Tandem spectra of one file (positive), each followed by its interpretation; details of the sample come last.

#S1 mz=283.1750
strong (>30%): 89.0598 [C4H9O2+ loss of C8H18O5] 133.0859 239.1493 [C10H23O6+ loss of C2H4O]
medium (5-30%): 73.0287 [C3H5O2+] 84.9599 164.1183 177.1124 [C8H17O4+ loss of C4H10O3] 218.9488 218.9839
weak (<5%): 84.0809 87.0443 107.0702 110.0711 134.0887 193.1076 195.1596 217.9529 235.9624 236.9592 239.1131 260.0093 283.1754 [C12H27O7+ (precursor)]
Which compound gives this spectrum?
Composition C12H27O7+; not identified further. Possibly formed in the source. (p = 1.00). RT = 0.2 min

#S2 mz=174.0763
strong (>30%): 128.0706 [C6H10NO2+ loss of CH2O2] 174.0762 [C7H12NO4+ (precursor)]
medium (5-30%): 70.0655 [C4H8N+ loss of C3H4O4] 72.0811 [C4H10N+ loss of C3H2O4] 82.0653 [C5H8N+ loss of C2H4O4] 114.0550 [C5H8NO2+ loss of C2H4O2] 116.0707 [C5H10NO2+ loss of C2H2O2] 128.1070 129.0741 156.0657 [C7H10NO3+ loss of H2O] 156.1021
weak (<5%): 55.0547 60.0561 74.0603 84.0446 [C4H6NO+ loss of C3H6O3] 86.0966 [C5H12N+ loss of C2O4] 87.0442 101.0598 110.0965 112.0757 118.0863 129.1022
Annotation?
Composition C7H12NO4+; not identified further. Likely class: Carboxylic acids and derivatives. (p = 1.00). RT = 0.4 min

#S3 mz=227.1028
strong (>30%): 70.0655 [C4H8N+ loss of C6H7NO4] 84.0446 [C4H6NO+ loss of C6H9NO3] 84.0810 [C5H10N+ loss of C5H5NO4] 112.0506 116.0707 [C5H10NO2+ loss of C5H5NO2] 227.1032 [C10H15N2O4+ (precursor)]
medium (5-30%): 85.0843 110.0715 117.0741 140.0343 [C6H6NO3+ loss of C4H9NO] 181.0972 [C9H13N2O2+ loss of CH2O2] 182.0450 [C8H8NO4+ loss of C2H7N] 182.1163 209.0923 [C10H13N2O3+ loss of H2O] 210.0401
weak (<5%): 86.0602 87.0442 96.0445 [C5H6NO+ loss of C5H9NO3] 114.0551 156.0770 209.1282 210.0748
What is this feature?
Composition C10H15N2O4+; not identified further. Likely class: Carboxylic acids and derivatives. (p = 1.00). RT = 0.4 min

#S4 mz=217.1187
strong (>30%): 74.0604 [C3H8NO+ loss of C6H9NO3] 116.0707 [C5H10NO2+ loss of C4H7NO2] 200.1282
medium (5-30%): 70.0655 [C4H8N+ loss of C5H9NO4] 72.0811 [C4H10N+ loss of C5H7NO4] 73.0844 84.0810 [C5H10N+ loss of C4H7NO4] 86.0966 [C5H12N+ loss of C4H5NO4] 95.0605 [C5H7N2+ loss of C4H10O4] 98.0965 [C6H12N+ loss of C3H5NO4] 112.0757 [C6H10NO+ loss of C3H7NO3] 114.0551 [C5H8NO2+ loss of C4H9NO2] 129.1023 [C6H13N2O+ loss of C3H4O3] 154.0864 [C8H12NO2+ loss of CH5NO2] 159.0766 [C6H11N2O3+ loss of C3H6O] 172.0963 [C8H14NO3+ loss of CH3NO] 174.1028 174.9916 193.0022 199.1078 [C9H15N2O3+ loss of H2O] 200.0916 [C9H14NO4+ loss of NH3] 217.1188 [C9H17N2O4+ (precursor)]
What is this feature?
C9H17N2O4+; most likely C9H16N2O4 as [M+H]+. No structure assigned. (p = 0.96). RT = 0.4 min.
Possible structures for C9H16N2O4 [M+H]+ (probability): H-thr-pro-oh, CC(O)C(N)C(=O)N1CCCC1C(=O)O, p=0.46; something else, p=0.54

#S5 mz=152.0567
strong (>30%): 152.0569 [C5H6N5O+ (precursor)]
medium (5-30%): 110.0350 [C4H4N3O+ loss of CH2N2] 128.0456
weak (<5%): 55.0295 89.0598 100.0244 107.0492 109.0511 111.0446 125.0712 128.0195 135.0302 [C5H3N4O+ loss of NH3] 136.0141
Which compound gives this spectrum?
Composition C5H6N5O+; not identified further. (p = 1.00). RT = 0.4 min

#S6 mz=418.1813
strong (>30%): 84.0810 [C5H10N+] 418.1796 [C17H28N3O9+ (precursor)]
medium (5-30%): 70.0656 [C4H8N+] 72.0813 [C4H10N+] 85.0844 86.0966 [C5H12N+] 110.0715 [C5H8N3+] 116.0708 [C5H10NO2+] 129.1025 [C6H13N2O+] 147.1131 [C6H15N2O2+] 148.1121 [C10H14N+] 162.0915 [C10H12NO+] 198.0763 [C9H12NO4+] 212.0920 [C10H14NO4+] 240.0866 [C11H14NO5+ loss of C6H14N2O4] 244.1659 [C11H22N3O3+ loss of C6H6O6] 245.0632 [C5H13N2O9+ loss of C12H15N] 249.1235 [C13H17N2O3+ loss of C4H11NO6] 257.1133 [C11H17N2O5+ loss of C6H11NO4] 258.0972 [C11H16NO6+ loss of C6H12N2O3] 275.1233 [C11H19N2O6+ loss of C6H9NO3] 364.1878
Best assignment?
C17H28N3O9+; most likely C17H27N3O9 as [M+H]+. No structure assigned. (p = 0.96). RT = 0.5 min

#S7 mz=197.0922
strong (>30%): 82.0654 [C5H8N+ loss of C4H5NO3] 110.0602 [C6H8NO+ loss of C3H5NO2] 127.0867 [C6H11N2O+ loss of C3H2O2] 137.0711 [C7H9N2O+ loss of C2H4O2] 138.0551 [C7H8NO2+ loss of C2H5NO] 155.0816 [C7H11N2O2+ loss of C2H2O]
medium (5-30%): 109.0762 [C6H9N2+ loss of C3H4O3] 111.0635 128.0707 [C6H10NO2+ loss of C3H3NO] 152.0708 [C8H10NO2+ loss of CH3NO] 156.0855 197.0921 [C9H13N2O3+ (precursor)]
weak (<5%): 60.0449 [C2H6NO+ loss of C7H7NO2] 111.0555 [C5H7N2O+ loss of C4H6O2] 124.0759 128.0903 139.0585 151.0862 168.1020 169.0970 179.0817 180.0658
Best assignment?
Composition C9H13N2O3+; not identified further. (p = 0.99). RT = 0.5 min

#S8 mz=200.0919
strong (>30%): 122.0601 [C7H8NO+ loss of C2H6O3] 128.9509 136.0758 [C8H10NO+ loss of CH2O2 + H2O] 140.0708 [C7H10NO2+ loss of C2H4O2] 154.0864 [C8H12NO2+ loss of CH2O2] 182.0814 [C9H12NO3+ loss of H2O] 200.0919 [C9H14NO4+ (precursor)]
medium (5-30%): 69.0702 [C5H9+ loss of C4H5NO4] 74.0968 84.0810 [C5H10N+ loss of C4H4O4] 86.0967 [C5H12N+ loss of C4H2O4] 88.9687 110.0602 [C6H8NO+ loss of C3H6O3] 135.9458 141.0743 146.9616 154.0507 [C7H8NO3+ loss of C2H6O] 155.0706 [C8H11O3+ loss of CH3NO] 158.9615 159.0225 164.0707 [C9H10NO2+ loss of 2 H2O] 182.0458
Which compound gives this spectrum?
C9H14NO4+; most likely C9H13NO4 as [M+H]+. No structure assigned. (p = 0.71). RT = 0.6 min

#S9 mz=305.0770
strong (>30%): 84.0810 86.0966 127.0503 [C5H7N2O2+ loss of C9H6O4] 132.1020 144.0447 [C9H6NO+ loss of C5H7NO5] 172.0396 [C10H6NO2+ loss of C4H7NO4] 190.0502 [C10H8NO3+ loss of C4H5NO3] 305.0778 [C14H13N2O6+ (precursor)]
medium (5-30%): 70.0656 [C4H8N+] 72.0812 101.0711 116.0496 [C8H6N+ loss of C6H7NO6] 116.0704 128.0707 130.0863 145.0612 173.0430 187.1436 199.0503 [C11H7N2O2+ loss of C3H6O4] 209.1287 215.0824 [C12H11N2O2+ loss of C2H2O4] 242.0340
What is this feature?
C14H13N2O6+; most likely C14H12N2O6 as [M+H]+. No structure assigned. (p = 0.98). RT = 0.7 min.
Possible structures for C14H12N2O6 [M+H]+ (probability): 2-(2-oxo-1,2-dihydroquinoline-4-carboxamido)succinic acid, O=C(O)CC(NC(=O)c1cc(O)nc2ccccc12)C(=O)O, p=0.10; N#CC(=Cc1ccc(O)cc1)C(=O)NC(CC(=O)O)C(=O)O (in silico), p=0.10; something else, p=0.80

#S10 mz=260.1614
strong (>30%): 86.0966 [C5H12N+ loss of C6H10N2O4] 101.0711 [C4H9N2O+ loss of C7H13NO3] 132.1021 [C6H14NO2+ loss of C5H8N2O2] 197.1287 [C10H17N2O2+ loss of CH5NO2] 243.1341 [C11H19N2O4+ loss of NH3]
medium (5-30%): 70.0656 84.0446 [C4H6NO+ loss of C7H16N2O3] 84.0811 102.0551 [C4H8NO2+ loss of C7H14N2O2] 129.0659 [C5H9N2O2+ loss of C6H13NO2] 214.1443 242.0343
weak (<5%): 57.0705 72.0811 102.0745 106.0653 114.0556 116.0704 129.1021 142.0321 225.1243 233.0918
Best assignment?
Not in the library, but it fragments like gamma-Glutamylleucine (CC(C)CC(NC(=O)CCC(N)C(=O)O)C(=O)O) offset by -0.9840 = +HN -O. (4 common, 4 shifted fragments) Ion C11H22N3O4+, neutral C11H21N3O4. The link is tentative. RT = 0.8 min

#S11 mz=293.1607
strong (>30%): 70.0656 [C4H8N+] 112.0872 [C5H10N3+ loss of C9H11NO3] 230.1390 275.1502 [C14H19N4O2+ loss of H2O] 293.1589 [C14H21N4O3+ (precursor)]
medium (5-30%): 72.0812 [C4H10N+] 81.0337 [C5H5O+] 84.0809 [C5H10N+] 86.0966 [C5H12N+] 88.0394 [C3H6NO2+] 102.0552 [C4H8NO2+ loss of C10H13N3O] 110.0714 [C5H8N3+ loss of C9H13NO3] 120.0810 [C8H10N+ loss of C6H11N3O3] 128.1073 [C7H14NO+ loss of C7H7N3O2] 132.1022 [C6H14NO2+ loss of C8H7N3O] 191.1174 [C11H15N2O+ loss of C3H6N2O2] 215.1187 [C13H15N2O+ loss of CH6N2O2] 257.1396 [C14H17N4O+ loss of 2 H2O] 275.0662 276.1469
weak (<5%): 86.0602 [C4H8NO+] 244.1174
Annotation?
Ion formula probably C14H21N4O3+. (p = 0.57). RT = 0.9 min

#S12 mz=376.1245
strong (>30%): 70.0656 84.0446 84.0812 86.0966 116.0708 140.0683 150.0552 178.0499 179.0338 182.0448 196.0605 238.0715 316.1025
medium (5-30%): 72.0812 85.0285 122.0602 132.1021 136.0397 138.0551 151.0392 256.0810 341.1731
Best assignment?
No confident match or formula. RT = 1.0 min

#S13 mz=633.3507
strong (>30%): 72.0811 [C4H10N+] 126.0551 [C6H8NO2+] 133.0608 [C4H9N2O3+] 171.1498 [C9H19N2O+] 199.1446 [C10H19N2O2+] 232.1300 [C9H18N3O4+]
medium (5-30%): 56.9495 84.0448 [C4H6NO+] 87.0556 [C3H7N2O+] 101.0721 138.0550 [C7H8NO2+] 160.0623 [C7H6N5+] 168.0659 [C8H10NO3+] 173.0566 204.0875 215.1031 298.2116 430.2694 [C24H36N3O4+]
Which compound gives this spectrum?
C27H49N6O11+; most likely C27H48N6O11 as [M+H]+. No structure assigned. Likely class: Saccharolipids. (p = 0.99). RT = 1.0 min.
Possible structures for C27H48N6O11 [M+H]+ (probability): CC(=O)NC1C(NC(=O)CC(NC(=O)C(NC(=O)C(NC(=O)C(N)C(C)C)C(C)C)C(C)C)C(=O)O)OC(CO)C(O)C1O (in silico), p=0.19; something else, p=0.81

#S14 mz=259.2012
strong (>30%): 84.0810 [C5H10N+ loss of C8H17NO3] 130.0865 [C6H12NO2+ loss of C7H15NO] 259.2013 [C13H27N2O3+ (precursor)]
medium (5-30%): 70.0654 [C4H8N+ loss of C9H19NO3] 72.0810 [C4H10N+ loss of C9H17NO3] 86.0967 [C5H12N+ loss of C8H15NO3] 116.0709 [C5H10NO2+ loss of C8H17NO] 131.0895 132.1021 [C6H14NO2+ loss of C7H13NO] 196.1693 [C12H22NO+ loss of CH5NO2]
weak (<5%): 74.0241 84.9593 85.0842 101.0709 105.0698 112.0752 129.0650 175.1196 189.1239 197.1723 224.0916 242.1510
Which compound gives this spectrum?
C13H27N2O3+; most likely C13H26N2O3 as [M+H]+. No structure assigned. Likely class: Carboxylic acids and derivatives. (p = 0.95). RT = 1.0 min

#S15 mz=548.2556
strong (>30%): 86.0966 [C5H12N+] 173.0923 [C7H13N2O3+] 201.0871 [C8H13N2O4+] 235.0926 [C8H15N2O6+]
medium (5-30%): 60.0448 [C2H6NO+] 84.0443 [C4H6NO+] 102.0549 [C4H8NO2+] 110.0712 [C5H8N3+] 116.0705 [C5H10NO2+] 148.0611 155.0812 [C7H11N2O2+] 173.1277 201.1236 [C9H17N2O3+] 217.0817 [C8H13N2O5+] 231.9952 259.9899 280.2742 [C17H34N3+] 314.1705 [C14H24N3O5+] 348.1771 [C14H26N3O7+]
weak (<5%): 70.0656 [C4H8N+] 237.1344 272.2953
Annotation?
C22H38N5O11+; most likely C22H37N5O11 as [M+H]+. No structure assigned. (p = 0.99). RT = 1.1 min

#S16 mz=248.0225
strong (>30%): 94.0653 [C6H8N+ loss of C2H2O6S] 122.0238 [C6H4NO2+ loss of C2H6O4S] 166.0501 [C8H8NO3+ loss of H2O3S] 176.0377 [C6H10NO3S+ loss of C2O3] 202.0168 [C7H8NO4S+ loss of CH2O2]
medium (5-30%): 67.0547 [C5H7+ loss of C3H3NO6S] 68.0499 [C4H6N+ loss of C4H4O6S] 94.0289 [C5H4NO+ loss of C3H6O5S] 96.0445 [C5H6NO+ loss of C3H4O5S] 123.0272 138.0550 [C7H8NO2+ loss of CH2O4S] 158.0269 [C6H8NO2S+ loss of C2H2O4] 167.0533 177.0412 186.0221 [C7H8NO3S+ loss of CH2O3] 230.0119 [C8H8NO5S+ loss of H2O]
weak (<5%): 86.0966 120.0447 [C7H6NO+ loss of CH4O5S] 124.0871 125.0597 [C7H9O2+ loss of CHNO4S] 148.0394 [C8H6NO2+ loss of H4O4S] 203.0198
Annotation?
Composition C8H10NO6S+; not identified further. (p = 0.99). RT = 1.2 min

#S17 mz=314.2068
strong (>30%): 110.0714 [C5H8N3+] 314.2069 [C15H28N3O4+ (precursor)]
medium (5-30%): 95.0604 [C5H7N2+] 112.0870 [C5H10N3+] 149.0599 156.0770 [C6H10N3O2+ loss of C9H18O2] 268.2018 [C14H26N3O2+ loss of CH2O2]
weak (<5%): 70.0654 [C4H8N+] 72.0811 [C4H10N+] 83.0607 [C4H7N2+] 84.0810 [C5H10N+] 84.9599 105.0336 111.0746 116.0708 [C5H10NO2+ loss of C10H18N2O2] 253.1904 [C14H25N2O2+ loss of CH3NO2] 264.0181 269.2088 270.2175 [C14H28N3O2+ loss of CO2] 282.0276 292.0125 310.0233
Identity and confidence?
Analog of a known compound (CCCCCCCCC(=O)NC(Cc1c[nH]cn1)C(=O)O); mass difference +18.0106, +H2O. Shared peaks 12, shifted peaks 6. Ion formula C15H28N3O4+. The formula is firmer than the structure. RT = 1.2 min

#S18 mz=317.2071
strong (>30%): 84.0810 [C5H10N+] 128.0707 [C6H10NO2+ loss of C9H19NO3] 130.0864 [C6H12NO2+ loss of C9H17NO3] 203.1027 [C8H15N2O4+ loss of C7H14O] 317.2076 [C15H29N2O5+ (precursor)]
medium (5-30%): 70.0655 [C4H8N+] 72.0811 [C4H10N+] 82.0653 [C5H8N+] 85.0844 86.0966 [C5H12N+] 98.0964 [C6H12N+] 100.0758 [C5H10NO+] 116.0708 [C5H10NO2+] 142.0867 [C7H12NO2+ loss of C8H17NO3]
weak (<5%): 113.1074 147.1134 [C6H15N2O2+ loss of C9H14O3] 149.0601 [C9H9O2+ loss of C6H20N2O3] 150.0632 173.1284 [C8H17N2O2+ loss of C7H12O3] 186.0762 [C8H12NO4+ loss of C7H17NO] 212.1745 272.1965
What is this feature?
C15H29N2O5+; most likely C15H28N2O5 as [M+H]+. No structure assigned. (p = 0.86). RT = 1.4 min

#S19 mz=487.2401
strong (>30%): 70.0656 [C4H8N+] 86.0966 [C5H12N+]
medium (5-30%): 84.0446 [C4H6NO+] 84.0810 [C5H10N+] 110.0713 [C5H8N3+] 116.0706 [C5H10NO2+] 129.1025 [C6H13N2O+] 148.0607 [C5H10NO4+] 156.0772 [C6H10N3O2+] 181.0977 [C9H13N2O2+] 261.1443 [C11H21N2O5+]
weak (<5%): 72.0813 [C4H10N+] 87.1001 102.0552 130.0501 130.0864 209.0921 [C10H13N2O3+] 215.1396 237.2970 327.1638 421.3149 487.2439 [C21H35N4O9+ (precursor)]
Annotation?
C21H35N4O9+; most likely C21H34N4O9 as [M+H]+. No structure assigned. (p = 0.91). RT = 1.4 min.
Possible structures for C21H34N4O9 [M+H]+ (probability): CC(C)CC(NC(=O)C1CCCN1C(=O)C(N)CCC(=O)O)C(=O)NC(CCC(=O)O)C(=O)O (in silico), p=0.07; CCC(C)C(NC(=O)C1CCCN1C(=O)C(N)CCC(=O)O)C(=O)NC(CCC(=O)O)C(=O)O (in silico), p=0.03; something else, p=0.90

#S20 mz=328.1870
strong (>30%): 110.0714 [C5H8N3+] 282.1812 [C14H24N3O3+ loss of CH2O2] 328.1865 [C15H26N3O5+ (precursor)]
medium (5-30%): 70.0656 [C4H8N+] 84.0810 [C5H10N+] 86.0965 [C5H12N+] 89.0599 [C4H9O2+] 95.0605 [C5H7N2+] 133.0861 156.0769 [C6H10N3O2+ loss of C9H16O3] 267.1703 [C14H23N2O3+ loss of CH3NO2] 283.1808
weak (<5%): 72.0810 [C4H10N+] 73.0287 98.9842 109.1013 [C8H13+] 111.0745 112.0868 [C5H10N3+] 116.0706 [C5H10NO2+] 120.0806 [C8H10N+] 180.1021 284.1982
Identity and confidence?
C15H26N3O5+; most likely C15H25N3O5 as [M+H]+. No structure assigned. (p = 0.88). RT = 1.4 min.
Possible structures for C15H25N3O5 [M+H]+ (probability): O=C(CCCCCCC(O)CO)NC(Cc1cnc[nH]1)C(=O)O (in silico), p=0.11; something else, p=0.89

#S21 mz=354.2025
strong (>30%): 110.0714 [C5H8N3+] 308.1964 [C16H26N3O3+ loss of CH2O2] 354.2029 [C17H28N3O5+ (precursor)]
medium (5-30%): 70.0656 [C4H8N+] 72.0811 [C4H10N+] 73.0287 [C3H5O2+] 84.0809 [C5H10N+] 86.0967 [C5H12N+] 89.0598 95.0605 [C5H7N2+] 116.0707 [C5H10NO2+] 130.0975 [C5H12N3O+] 156.0772 [C6H10N3O2+ loss of C11H18O3] 208.0965 [C11H14NO3+ loss of C6H14N2O2] 221.0551 252.1711 [C13H22N3O2+ loss of C4H6O3] 309.1980
weak (<5%): 112.0871 [C5H10N3+] 120.0809 [C8H10N+] 121.1013 133.0859 180.1024 [C10H14NO2+ loss of C7H14N2O3]
Annotation?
C17H28N3O5+; most likely C17H27N3O5 as [M+H]+. No structure assigned. (p = 0.70). RT = 1.5 min

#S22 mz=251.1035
strong (>30%): 104.1071 206.1178 207.0765 [C10H11N2O3+ loss of C2H4O] 233.0923 [C12H13N2O3+ loss of H2O] 251.1028 [C12H15N2O4+ (precursor)]
medium (5-30%): 70.0656 [C4H8N+ loss of C8H7NO4] 84.0810 [C5H10N+ loss of C7H5NO4] 86.0967 120.0811 [C8H10N+ loss of C4H5NO4] 132.1021 136.0756 [C8H10NO+ loss of C4H5NO3] 146.0966 [C10H12N+ loss of C2H3NO4] 180.0659 [C9H10NO3+ loss of C3H5NO] 192.1022 [C11H14NO2+ loss of CHNO2] 205.0974 [C11H13N2O2+ loss of CH2O2] 208.0802 234.0932 234.1137
weak (<5%): 110.0964 [C7H12N+ loss of C5H3NO4] 188.1075 203.0813 [C11H11N2O2+ loss of CH4O2] 232.1178
Which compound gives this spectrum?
Composition C12H15N2O4+; not identified further. (p = 0.96). RT = 1.5 min

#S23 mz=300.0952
strong (>30%): 70.0655 [C4H8N+] 300.0951 [C13H15N3NaO4+ (precursor)]
medium (5-30%): 84.0810 [C5H10N+] 86.0966 [C5H12N+] 89.0599 [C4H9O2+] 116.0708 [C5H10NO2+ loss of C8H5N2NaO2] 133.0862 141.1024 [C7H13N2O+ loss of C6H2NNaO3] 157.1336 169.0974 [C8H13N2O2+ loss of C5H2NNaO2] 283.1756
weak (<5%): 72.0811 [C4H10N+] 84.0447 [C4H6NO+] 110.0716 [C5H8N3+ loss of C8H7NaO4] 129.1023 130.0865 [C6H12NO2+ loss of C7H3N2NaO2] 156.1386 170.1535 177.1117 185.1288 203.1389 253.1737
What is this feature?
Composition C13H15N3NaO4+; not identified further. This ion alone may not settle the call. (p = 0.91). RT = 1.6 min

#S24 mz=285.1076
strong (>30%): 134.0965 [C9H12N+ loss of C3H5NO6] 197.1285 [C10H17N2O2+ loss of C2O4]
medium (5-30%): 84.0809 [C5H10N+] 116.0707 [C5H10NO2+ loss of C7H7NO4] 130.0863 [C6H12NO2+ loss of C6H5NO4] 135.1000 143.1180 178.0864 [C10H12NO2+ loss of C2H5NO4] 239.1027 [C11H15N2O4+ loss of CH2O2]
weak (<5%): 68.0499 70.0655 82.0653 85.0843 86.0966 [C5H12N+ loss of C7H5NO6] 128.1071 151.1233 171.1129 180.1020 198.1319 285.1060 [C12H17N2O6+ (precursor)]
What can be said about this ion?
Formula C12H16N2O6 ([M+H]+), rings plus double bonds: 6. No structure assigned. RT = 1.7 min

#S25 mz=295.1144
strong (>30%): 134.0813 [C5H12NO3+ loss of C6H3N5O] 136.0619 [C5H6N5+ loss of C6H9NO4] 162.0413 [C6H4N5O+ loss of C5H11NO3]
medium (5-30%): 116.0707 [C5H10NO2+ loss of C6H5N5O2] 295.1154 [C11H15N6O4+ (precursor)]
weak (<5%): 56.0501 70.0656 72.0811 74.0604 [C3H8NO+] 84.0810 86.0966 [C5H12N+] 102.0553 110.0714 120.0806 124.0870 135.0847 137.0667 163.0455
What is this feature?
C11H15N6O4+; most likely C11H14N6O4 as [M+H]+. No structure assigned. (p = 0.99). RT = 1.8 min.
Possible structures for C11H14N6O4 [M+H]+ (probability): COC(=O)C(NC(=O)Nc1ncnc2nc[nH]c12)C(C)O (in silico), p=0.21; something else, p=0.79

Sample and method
Organism: Mus musculus
Instrument: Q Exactive
Study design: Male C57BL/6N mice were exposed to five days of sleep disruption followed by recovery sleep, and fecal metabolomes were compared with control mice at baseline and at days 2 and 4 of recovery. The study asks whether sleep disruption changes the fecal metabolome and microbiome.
Material: feces
Method: C18 UHPLC, Q Exactive, positive mode
Strain: C57BL/6N
Data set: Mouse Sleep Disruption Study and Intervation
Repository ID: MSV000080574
